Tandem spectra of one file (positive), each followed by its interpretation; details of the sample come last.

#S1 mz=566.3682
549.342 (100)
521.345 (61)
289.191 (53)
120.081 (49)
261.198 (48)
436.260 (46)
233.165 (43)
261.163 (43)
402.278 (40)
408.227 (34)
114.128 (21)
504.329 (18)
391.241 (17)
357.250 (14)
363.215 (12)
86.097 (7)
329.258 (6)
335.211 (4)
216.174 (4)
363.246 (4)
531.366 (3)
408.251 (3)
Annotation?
Composition C32H48N5O4+; not identified further. Class: Carboxylic acids and derivatives. Estimated probability 0.98. tR 7.7 min.
Peak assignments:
86.097: C5H12N+
114.128: C7H16N+
120.081: C8H10N+
216.174: C15H22N+
233.165: C14H21N2O+
261.163: C20H21+
261.198: C16H25N2O+
289.191: C17H25N2O2+
357.250: C17H33N4O4+
363.215: C19H29N3O4+•
363.246: C24H31N2O+
408.227: C24H30N3O3+
436.260: C26H34N3O3+
549.342: C32H45N4O4+

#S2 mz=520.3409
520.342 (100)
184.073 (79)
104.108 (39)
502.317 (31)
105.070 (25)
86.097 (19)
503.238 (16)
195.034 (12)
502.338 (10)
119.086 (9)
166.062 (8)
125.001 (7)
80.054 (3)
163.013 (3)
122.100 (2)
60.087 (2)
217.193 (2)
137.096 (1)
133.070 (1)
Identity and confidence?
LPC 18:2, C26H50NO7P, [M+H]+; lysophosphatidylcholine by its class-specific fragments. Double-bond position and branching are not determined. tR 7.8 min.
Peak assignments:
86.097: C5H12N+
104.108: C5H14NO+
105.070: C8H9+
119.086: C9H11+
125.001: C2H6O4P+
184.073: C5H15NO4P+
520.342: C26H51NO7P+ precursor

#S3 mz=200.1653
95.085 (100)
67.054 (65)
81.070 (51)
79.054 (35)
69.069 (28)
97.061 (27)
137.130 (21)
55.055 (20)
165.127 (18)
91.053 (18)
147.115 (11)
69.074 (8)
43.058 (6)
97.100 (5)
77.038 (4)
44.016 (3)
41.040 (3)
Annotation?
Composition C11H22NO2+; not identified further. Estimated probability 0.99. tR 7.9 min.
Peak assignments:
55.055: C4H7+
67.054: C5H7+
77.038: C6H5+
79.054: C6H7+
81.070: C6H9+
91.053: C7H7+
95.085: C7H11+
97.100: C7H13+
165.127: C11H17O+

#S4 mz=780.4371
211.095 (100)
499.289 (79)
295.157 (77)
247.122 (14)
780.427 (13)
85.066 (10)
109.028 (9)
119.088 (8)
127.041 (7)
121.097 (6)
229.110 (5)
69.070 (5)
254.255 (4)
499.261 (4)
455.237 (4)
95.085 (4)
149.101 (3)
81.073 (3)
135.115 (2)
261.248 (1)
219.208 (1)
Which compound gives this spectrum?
Composition C37H66NO16+; not identified further. Class: Saccharolipids. Estimated probability 0.96. tR 8.1 min.
Peak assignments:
69.070: C5H9+
85.066: C5H9O+
109.028: C6H5O2+
211.095: C11H15O4+
247.122: C14H17NO3+•
499.289: C26H43O9+

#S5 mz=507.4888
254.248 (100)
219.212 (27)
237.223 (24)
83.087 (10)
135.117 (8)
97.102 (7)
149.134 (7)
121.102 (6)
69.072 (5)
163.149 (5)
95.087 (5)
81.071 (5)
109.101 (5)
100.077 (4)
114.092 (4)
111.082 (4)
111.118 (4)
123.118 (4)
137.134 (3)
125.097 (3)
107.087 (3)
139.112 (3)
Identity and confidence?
Composition C32H63N2O2+; not identified further. Estimated probability 0.91. tR 8.1 min.
Peak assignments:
95.087: C7H11+
97.102: C7H13+
109.101: C8H13+
121.102: C9H13+
135.117: C10H15+
149.134: C11H17+
163.149: C12H19+
219.212: C16H27+
237.223: C16H29O+
254.248: C16H32NO+

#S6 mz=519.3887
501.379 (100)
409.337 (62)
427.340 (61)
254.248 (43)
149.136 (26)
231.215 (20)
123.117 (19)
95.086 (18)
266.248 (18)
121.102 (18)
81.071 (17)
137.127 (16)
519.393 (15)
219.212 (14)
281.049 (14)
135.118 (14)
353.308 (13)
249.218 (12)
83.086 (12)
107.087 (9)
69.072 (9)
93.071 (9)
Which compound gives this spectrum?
Ion C28H55O8+, likely [M+H]+ of C28H54O8; structure open. Class: Glycerolipids. Estimated probability 0.94. tR 8.1 min.
Peak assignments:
81.071: C6H9+
83.086: C6H11+
93.071: C7H9+
95.086: C7H11+
107.087: C8H11+
121.102: C9H13+
123.117: C9H15+
135.118: C10H15+
219.212: C16H27+
353.308: C22H41O3+
427.340: C25H47O5+
501.379: C28H53O7+
519.393: C28H55O8+ precursor
Chance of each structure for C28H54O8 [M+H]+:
O=C(CCCCCCCCCCCCCCCCCCCCC(=O)OCC(O)CO)OCC(O)CO (in silico), p=0.10
CC(C)CCCCCCCCCCCCCCCC(CC(=O)OCC(O)CO)C(=O)OCC(O)CO, p=0.03
none of these, p=0.87

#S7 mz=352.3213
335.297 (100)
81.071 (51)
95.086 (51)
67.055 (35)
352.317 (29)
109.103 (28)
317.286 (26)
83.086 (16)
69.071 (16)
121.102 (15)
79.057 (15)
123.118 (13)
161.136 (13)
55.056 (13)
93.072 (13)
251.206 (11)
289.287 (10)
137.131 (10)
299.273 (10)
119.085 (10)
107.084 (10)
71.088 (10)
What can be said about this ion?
Composition C22H42NO2+; not identified further. Estimated probability 1.00. tR 8.2 min.
Peak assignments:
67.055: C5H7+
69.071: C5H9+
81.071: C6H9+
83.086: C6H11+
95.086: C7H11+
119.085: C9H11+
121.102: C9H13+
123.118: C9H15+
299.273: C22H35+
317.286: C22H37O+
335.297: C22H39O2+

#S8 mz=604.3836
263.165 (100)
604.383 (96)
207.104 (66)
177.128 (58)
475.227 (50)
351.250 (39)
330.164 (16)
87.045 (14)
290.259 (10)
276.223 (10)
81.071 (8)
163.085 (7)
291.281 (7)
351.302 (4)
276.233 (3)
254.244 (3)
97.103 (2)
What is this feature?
Composition C34H54NO8+; not identified further. Class: Benzene and substituted derivatives. Estimated probability 0.95. tR 8.2 min.
Peak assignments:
87.045: C4H7O2+
177.128: C12H17O+
207.104: C15H13N+•
263.165: C16H23O3+
330.164: C23H22O2+•
604.383: C34H54NO8+ precursor

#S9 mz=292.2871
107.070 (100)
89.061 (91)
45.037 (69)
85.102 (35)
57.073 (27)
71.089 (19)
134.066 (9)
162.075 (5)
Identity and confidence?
Ion C16H38NO3+, likely [M+NH4]+ of C16H34O3; structure open. Class: Organooxygen compounds. Estimated probability 0.99. tR 8.2 min.
Peak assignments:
85.102: C6H13+
107.070: C4H11O3+
Chance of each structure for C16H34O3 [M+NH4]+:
2-(2-dodecoxyethoxy)ethanol, CCCCCCCCCCCCOCCOCCO, p=0.41
none of these, p=0.59

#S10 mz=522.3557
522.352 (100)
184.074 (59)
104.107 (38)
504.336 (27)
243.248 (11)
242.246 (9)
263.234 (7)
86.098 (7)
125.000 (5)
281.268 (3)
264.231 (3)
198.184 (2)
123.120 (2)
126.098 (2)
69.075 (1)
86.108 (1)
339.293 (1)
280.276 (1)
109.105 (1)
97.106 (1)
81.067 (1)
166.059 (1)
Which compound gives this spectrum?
lysophosphatidylcholine; LPC 18:1; C26H52NO7P; [M+H]+. tR 8.3 min.
Peak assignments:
104.107: C5H14NO+
125.000: C2H6O4P+
184.074: C5H15NO4P+
264.231: C17H30NO+
522.352: C26H53NO7P+ precursor

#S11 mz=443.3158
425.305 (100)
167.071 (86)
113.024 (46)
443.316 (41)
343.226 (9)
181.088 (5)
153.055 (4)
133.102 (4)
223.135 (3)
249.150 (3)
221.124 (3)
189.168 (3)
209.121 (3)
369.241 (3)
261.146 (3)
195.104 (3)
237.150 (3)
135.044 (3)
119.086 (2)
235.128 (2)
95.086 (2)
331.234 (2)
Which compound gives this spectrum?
Composition C28H43O4+; not identified further. Class: Prenol lipids. Estimated probability 1.00. tR 8.3 min.
Peak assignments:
113.024: C5H5O3+
133.102: C10H13+
153.055: C8H9O3+
167.071: C9H11O3+
181.088: C10H13O3+
343.226: C22H31O3+
425.305: C28H41O3+
443.316: C28H43O4+ precursor

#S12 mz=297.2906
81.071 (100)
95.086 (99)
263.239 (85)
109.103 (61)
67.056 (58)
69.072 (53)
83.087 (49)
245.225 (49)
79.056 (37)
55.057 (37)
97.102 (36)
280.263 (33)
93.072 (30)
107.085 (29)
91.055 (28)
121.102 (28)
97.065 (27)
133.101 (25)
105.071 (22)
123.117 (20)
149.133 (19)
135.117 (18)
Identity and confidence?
Composition C18H37N2O+; not identified further. Another ion of the same compound would help confirm this. Estimated probability 0.98. tR 8.3 min.
Peak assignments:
81.071: C6H9+
91.055: C7H7+
95.086: C7H11+
97.065: C6H9O+
97.102: C7H13+
105.071: C8H9+
107.085: C8H11+
109.103: C8H13+
121.102: C9H13+
123.117: C9H15+
133.101: C10H13+
135.117: C10H15+
149.133: C11H17+
280.263: C18H34NO+

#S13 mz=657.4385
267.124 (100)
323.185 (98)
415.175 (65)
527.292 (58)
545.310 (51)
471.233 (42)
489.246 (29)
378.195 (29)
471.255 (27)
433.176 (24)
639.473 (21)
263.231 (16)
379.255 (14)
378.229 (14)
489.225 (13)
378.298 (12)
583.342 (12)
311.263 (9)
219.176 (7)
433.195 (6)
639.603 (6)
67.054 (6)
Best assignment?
Composition C39H61O8+; not identified further. Another ion of the same compound would help confirm this. Estimated probability 0.90. tR 8.3 min.
Peak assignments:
67.054: C5H7+
219.176: C15H23O+
267.124: C14H19O5+
323.185: C18H27O5+
415.175: C23H27O7+
489.246: C27H37O8+
545.310: C31H45O8+

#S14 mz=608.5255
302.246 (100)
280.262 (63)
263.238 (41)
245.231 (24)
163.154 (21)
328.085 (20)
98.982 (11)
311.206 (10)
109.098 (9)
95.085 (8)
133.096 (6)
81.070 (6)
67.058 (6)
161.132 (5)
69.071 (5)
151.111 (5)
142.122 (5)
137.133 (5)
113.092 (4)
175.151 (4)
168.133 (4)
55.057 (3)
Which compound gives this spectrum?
Composition C37H70NO5+; not identified further. Estimated probability 0.91. tR 8.3 min.
Peak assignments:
69.071: C5H9+
81.070: C6H9+
95.085: C7H11+
137.133: C10H17+
161.132: C12H17+
263.238: C18H31O+
280.262: C18H34NO+

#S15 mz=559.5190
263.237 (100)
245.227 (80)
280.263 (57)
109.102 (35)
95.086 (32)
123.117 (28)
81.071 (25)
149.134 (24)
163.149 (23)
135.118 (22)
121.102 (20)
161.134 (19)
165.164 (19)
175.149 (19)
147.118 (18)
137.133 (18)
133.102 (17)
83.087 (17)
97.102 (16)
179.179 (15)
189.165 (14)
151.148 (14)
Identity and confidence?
Composition C36H67N2O2+; not identified further. Estimated probability 0.97. tR 8.4 min.
Peak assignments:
81.071: C6H9+
83.087: C6H11+
95.086: C7H11+
97.102: C7H13+
109.102: C8H13+
121.102: C9H13+
123.117: C9H15+
133.102: C10H13+
135.118: C10H15+
137.133: C10H17+
147.118: C11H15+
149.134: C11H17+
151.148: C11H19+
161.134: C12H17+
163.149: C12H19+
165.164: C12H21+
175.149: C13H19+
179.179: C13H23+
189.165: C14H21+
245.227: C18H29+
263.237: C18H31O+
280.263: C18H34NO+

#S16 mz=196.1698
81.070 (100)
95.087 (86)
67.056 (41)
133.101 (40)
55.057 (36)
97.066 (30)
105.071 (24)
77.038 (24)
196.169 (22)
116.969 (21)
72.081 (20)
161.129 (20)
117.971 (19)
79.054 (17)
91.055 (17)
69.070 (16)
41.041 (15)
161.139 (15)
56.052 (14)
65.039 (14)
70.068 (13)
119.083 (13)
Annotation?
Composition C12H22NO+; not identified further. Estimated probability 0.99. tR 8.4 min.
Peak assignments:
65.039: C5H5+
69.070: C5H9+
72.081: C4H10N+
77.038: C6H5+
79.054: C6H7+
81.070: C6H9+
91.055: C7H7+
95.087: C7H11+
97.066: C6H9O+
105.071: C8H9+
133.101: C10H13+
196.169: C12H22NO+ precursor
Chance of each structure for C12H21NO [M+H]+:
Calyxamine B, CC(=O)C=C1CC(C)(C)NC(C)(C)C1, p=0.04
CC12CCC(CC1=CC(N)O)C2(C)C, p=0.04
5-(1-aminoethyl)adamantan-2-ol, CC(N)C12CC3CC(C1)C(O)C(C3)C2, p=0.04
none of these, p=0.88

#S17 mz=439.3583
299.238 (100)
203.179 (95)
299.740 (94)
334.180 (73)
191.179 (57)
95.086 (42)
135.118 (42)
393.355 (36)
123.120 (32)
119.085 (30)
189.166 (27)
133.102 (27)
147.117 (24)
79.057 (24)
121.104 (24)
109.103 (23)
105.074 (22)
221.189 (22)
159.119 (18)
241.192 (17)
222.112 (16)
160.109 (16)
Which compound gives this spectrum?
Composition C30H47O2+; not identified further. Class: Prenol lipids. Estimated probability 0.99. tR 8.4 min.
Peak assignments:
95.086: C7H11+
119.085: C9H11+
133.102: C10H13+
135.118: C10H15+
147.117: C11H15+
191.179: C14H23+
203.179: C15H23+
221.189: C15H25O+
299.238: C21H31O+
393.355: C29H45+

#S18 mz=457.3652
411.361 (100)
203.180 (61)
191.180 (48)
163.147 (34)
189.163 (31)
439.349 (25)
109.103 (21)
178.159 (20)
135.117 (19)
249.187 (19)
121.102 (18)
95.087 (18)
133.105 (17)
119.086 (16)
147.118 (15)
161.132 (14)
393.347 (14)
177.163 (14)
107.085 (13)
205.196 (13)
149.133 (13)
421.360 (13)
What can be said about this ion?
Ion C30H49O3+, likely [M+H]+ of C30H48O3; structure open. Class: Prenol lipids. Estimated probability 0.94. tR 8.4 min.
Peak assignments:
95.087: C7H11+
107.085: C8H11+
109.103: C8H13+
119.086: C9H11+
121.102: C9H13+
135.117: C10H15+
147.118: C11H15+
149.133: C11H17+
161.132: C12H17+
163.147: C12H19+
177.163: C13H21+
189.163: C14H21+
191.180: C14H23+
203.180: C15H23+
205.196: C15H25+
249.187: C16H25O2+
411.361: C29H47O+
Chance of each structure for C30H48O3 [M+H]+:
Oleanolic acid, CC1(C)CCC2(C(=O)O)CCC3(C)C(=CCC4C5(C)CCC(O)C(C)(C)C5CCC43C)C2C1, p=0.30
Ursolic acid, CC1CCC2(C(=O)O)CCC3(C)C(=CCC4C5(C)CCC(O)C(C)(C)C5CCC43C)C2C1C, p=0.15
CC(C)=C1CCC2(C(=O)O)CCC3(C)C(CCC4C5(C)CCC(O)C(C)(C)C5CCC43C)C12, p=0.08
28-oxoallobetulin, CC1(C)CCC23CCC4(C)C(CCC5C6(C)CCC(O)C(C)(C)C6CCC54C)C2C1OC3=O, p=0.04
Maprounic acid, CC1(C)CCC2(C(=O)O)CC=C3C(C)(CCC4C3(C)CCC3C(C)(C)C(O)CCC43C)C2C1, p=0.03
none of these, p=0.40

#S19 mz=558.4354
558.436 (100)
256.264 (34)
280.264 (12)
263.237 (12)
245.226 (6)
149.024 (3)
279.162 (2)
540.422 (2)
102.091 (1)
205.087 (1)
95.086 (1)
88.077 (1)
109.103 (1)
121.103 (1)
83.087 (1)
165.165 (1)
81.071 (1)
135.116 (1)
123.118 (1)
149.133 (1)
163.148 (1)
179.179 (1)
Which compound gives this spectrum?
Precursor ion composition C31H60NO7+; no structure assigned. tR 8.5 min.
Peak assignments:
102.091: C5H12NO+
149.024: C8H5O3+
245.226: C18H29+
256.264: C16H34NO+
263.237: C18H31O+
279.162: C16H23O4+
280.264: C18H34NO+
558.436: C31H60NO7+ precursor

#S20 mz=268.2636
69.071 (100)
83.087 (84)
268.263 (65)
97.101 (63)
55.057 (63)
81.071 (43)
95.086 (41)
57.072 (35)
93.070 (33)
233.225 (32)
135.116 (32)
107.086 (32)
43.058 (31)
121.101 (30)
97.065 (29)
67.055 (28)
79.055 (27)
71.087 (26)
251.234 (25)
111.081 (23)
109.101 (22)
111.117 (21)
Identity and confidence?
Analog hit: FA 18:1 amide | [M+H]+ | delta -14.0157 | -CH2. (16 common, 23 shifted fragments) Formula C17H33NO, [M+H]+. Likely change: one CH2 fewer (demethylated form or lower homolog). tR 8.5 min.
Peak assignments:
67.055: C5H7+
69.071: C5H9+
71.087: C5H11+
79.055: C6H7+
81.071: C6H9+
83.087: C6H11+
93.070: C7H9+
95.086: C7H11+
97.065: C6H9O+
97.101: C7H13+
107.086: C8H11+
109.101: C8H13+
111.081: C7H11O+
111.117: C8H15+
121.101: C9H13+
135.116: C10H15+
233.225: C17H29+
268.263: C17H34NO+ precursor

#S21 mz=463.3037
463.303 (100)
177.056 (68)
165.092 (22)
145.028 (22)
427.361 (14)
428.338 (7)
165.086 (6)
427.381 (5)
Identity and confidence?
Unassigned. tR 8.6 min.

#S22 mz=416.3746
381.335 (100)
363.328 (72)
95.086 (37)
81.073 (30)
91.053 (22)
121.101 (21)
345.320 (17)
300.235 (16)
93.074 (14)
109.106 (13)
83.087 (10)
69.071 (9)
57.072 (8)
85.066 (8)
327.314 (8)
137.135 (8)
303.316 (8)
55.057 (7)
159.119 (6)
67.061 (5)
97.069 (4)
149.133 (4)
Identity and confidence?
Composition C24H50NO4+; not identified further. Another ion of the same compound would help confirm this. Estimated probability 0.94. tR 8.6 min.
Peak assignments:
69.071: C5H9+
85.066: C5H9O+
95.086: C7H11+
121.101: C9H13+
149.133: C11H17+
363.328: C24H43O2+
381.335: C24H45O3+

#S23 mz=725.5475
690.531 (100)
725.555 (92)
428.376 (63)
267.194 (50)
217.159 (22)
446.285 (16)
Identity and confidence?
Not annotated. tR 8.6 min.

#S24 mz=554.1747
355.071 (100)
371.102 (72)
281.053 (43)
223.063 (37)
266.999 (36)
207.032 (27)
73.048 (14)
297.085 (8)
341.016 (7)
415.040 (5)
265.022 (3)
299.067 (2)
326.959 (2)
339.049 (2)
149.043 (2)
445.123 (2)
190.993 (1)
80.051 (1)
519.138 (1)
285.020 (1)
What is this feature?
No confident match or formula. tR 8.6 min.

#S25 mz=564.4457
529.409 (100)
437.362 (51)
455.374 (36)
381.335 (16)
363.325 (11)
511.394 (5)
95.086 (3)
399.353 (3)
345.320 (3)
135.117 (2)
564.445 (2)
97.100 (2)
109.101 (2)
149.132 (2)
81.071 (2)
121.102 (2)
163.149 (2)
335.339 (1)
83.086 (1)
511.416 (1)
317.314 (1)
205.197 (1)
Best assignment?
Ion C30H62NO8+, likely [M+NH4]+ of C30H58O8; structure open. Class: Glycerolipids. Estimated probability 1.00. tR 8.7 min.
Peak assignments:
437.362: C27H49O4+
455.374: C27H51O5+
529.409: C30H57O7+
564.445: C30H62NO8+ precursor
Chance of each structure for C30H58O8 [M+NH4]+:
bis(2,3-dihydroxypropyl) tetracosanedioate, O=C(CCCCCCCCCCCCCCCCCCCCCCC(=O)OCC(O)CO)OCC(O)CO, p=0.49
O=C(CCCCCCCCCCCCCCCCCCCCCCC(=O)OC(CO)CO)OC(CO)CO (in silico), p=0.03
none of these, p=0.48

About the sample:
Source given for the study: unidentified soil organisms
MS platform: TripleTOF 5600
Method: positive mode, TripleTOF 5600
Material: soil
Study: Nitrogen deposition soil samples
